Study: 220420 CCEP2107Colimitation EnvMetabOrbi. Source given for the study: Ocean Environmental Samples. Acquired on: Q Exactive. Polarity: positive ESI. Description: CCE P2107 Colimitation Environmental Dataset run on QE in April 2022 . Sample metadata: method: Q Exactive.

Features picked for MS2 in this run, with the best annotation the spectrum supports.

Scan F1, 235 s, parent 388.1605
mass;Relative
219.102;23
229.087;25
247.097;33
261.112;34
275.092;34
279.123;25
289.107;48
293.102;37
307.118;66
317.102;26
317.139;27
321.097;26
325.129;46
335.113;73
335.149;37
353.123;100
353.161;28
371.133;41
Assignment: Ion C17H26NO9+, likely [M+NH4]+ of C17H22O9; structure open. Estimated probability 0.98.
Peak formulas, by exact mass: 219.102: C13H15O3+ loss of C4H11NO6; 229.087: C14H13O3+ loss of C3H13NO6; 247.097: C14H15O4+ loss of C3H11NO5; 261.112: C15H17O4+ loss of C2H9NO5; 275.092: C15H15O5+ loss of C2H11NO4; 279.123: C15H19O5+ loss of C2H7NO4; 289.107: C16H17O5+ loss of CH9NO4; 293.102: C15H17O6+ loss of C2H9NO3; 307.118: C16H19O6+ loss of CH7NO3; 317.102: C17H17O6+ loss of H9NO3; 321.097: C16H17O7+ loss of CH9NO2; 325.129: C16H21O7+ loss of CH5NO2; 335.113: C17H19O7+ loss of 2 H2O + NH3; 353.123: C17H21O8+ loss of H2O + NH3; 371.133: C17H23O9+ loss of NH3

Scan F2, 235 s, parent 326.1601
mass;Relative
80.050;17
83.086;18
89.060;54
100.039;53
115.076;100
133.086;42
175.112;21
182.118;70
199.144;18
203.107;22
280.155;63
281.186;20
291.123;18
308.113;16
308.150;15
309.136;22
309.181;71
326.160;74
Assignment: The ion is C16H24NO6+. Estimated probability 0.99.
Peak formulas, by exact mass: 80.050: C5H6N+; 83.086: C6H11+; 89.060: C4H9O2+; 100.039: C4H6NO2+; 115.076: C6H11O2+; 133.086: C6H13O3+ loss of C10H11NO3; 175.112: C12H15O+ loss of C4H9NO5; 182.118: C10H16NO2+ loss of C6H8O4; 203.107: C13H15O2+ loss of C3H9NO4; 280.155: C15H22NO4+ loss of CH2O2; 291.123: C16H19O5+ loss of H2O + NH3; 308.150: C16H22NO5+ loss of H2O; 326.160: C16H24NO6+ (precursor)

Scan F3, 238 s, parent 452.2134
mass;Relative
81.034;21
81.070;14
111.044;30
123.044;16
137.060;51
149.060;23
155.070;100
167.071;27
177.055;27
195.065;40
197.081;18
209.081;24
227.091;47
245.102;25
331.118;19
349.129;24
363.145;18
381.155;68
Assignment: Ion C19H34NO11+, likely [M+NH4]+ of C19H30O11; structure open. Estimated probability 1.00.
Peak formulas, by exact mass: 81.034: C5H5O+; 81.070: C6H9+; 111.044: C6H7O2+; 123.044: C7H7O2+; 137.060: C8H9O2+; 149.060: C9H9O2+; 155.070: C8H11O3+; 167.071: C9H11O3+; 177.055: C10H9O3+; 195.065: C10H11O4+; 197.081: C10H13O4+; 209.081: C11H13O4+; 227.091: C11H15O5+; 245.102: C11H17O6+; 349.129: C18H21O7+ loss of CH13NO4; 363.145: C19H23O7+ loss of H11NO4; 381.155: C19H25O8+ loss of H9NO3

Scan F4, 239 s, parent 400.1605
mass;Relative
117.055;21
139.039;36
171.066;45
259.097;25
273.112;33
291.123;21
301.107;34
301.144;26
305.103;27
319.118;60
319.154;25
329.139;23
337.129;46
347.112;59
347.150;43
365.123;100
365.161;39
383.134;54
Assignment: Ion C18H26NO9+, likely [M+NH4]+ of C18H22O9; structure open. Estimated probability 0.96.
Peak formulas, by exact mass: 117.055: C5H9O3+; 139.039: C7H7O3+; 171.066: C8H11O4+; 259.097: C15H15O4+ loss of C3H11NO5; 273.112: C16H17O4+ loss of C2H9NO5; 291.123: C16H19O5+ loss of C2H7NO4; 301.107: C17H17O5+ loss of CH9NO4; 305.103: C16H17O6+ loss of C2H9NO3; 319.118: C17H19O6+ loss of CH7NO3; 337.129: C17H21O7+ loss of CH5NO2; 347.112: C18H19O7+ loss of 2 H2O + NH3; 365.123: C18H21O8+ loss of H2O + NH3; 383.134: C18H23O9+ loss of NH3

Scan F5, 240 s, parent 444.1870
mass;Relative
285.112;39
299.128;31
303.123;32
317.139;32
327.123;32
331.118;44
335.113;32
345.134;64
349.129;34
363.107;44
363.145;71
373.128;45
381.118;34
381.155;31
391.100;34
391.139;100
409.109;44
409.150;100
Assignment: Ion C20H30NO10+, likely [M+NH4]+ of C20H26O10; structure open. Estimated probability 0.97.
Peak formulas, by exact mass: 285.112: C17H17O4+ loss of C3H13NO6; 299.128: C18H19O4+ loss of C2H11NO6; 303.123: C17H19O5+ loss of C3H11NO5; 317.139: C18H21O5+ loss of C2H9NO5; 327.123: C19H19O5+ loss of CH11NO5; 331.118: C18H19O6+ loss of C2H11NO4; 335.113: C17H19O7+ loss of C3H11NO3; 345.134: C19H21O6+ loss of CH9NO4; 349.129: C18H21O7+ loss of C2H9NO3; 363.107: C18H19O8+ loss of C2H11NO2; 363.145: C19H23O7+ loss of CH7NO3; 373.128: C20H21O7+ loss of H9NO3; 381.118: C18H21O9+ loss of C2H9NO; 381.155: C19H25O8+ loss of CH5NO2; 391.139: C20H23O8+ loss of 2 H2O + NH3; 409.150: C20H25O9+ loss of H2O + NH3
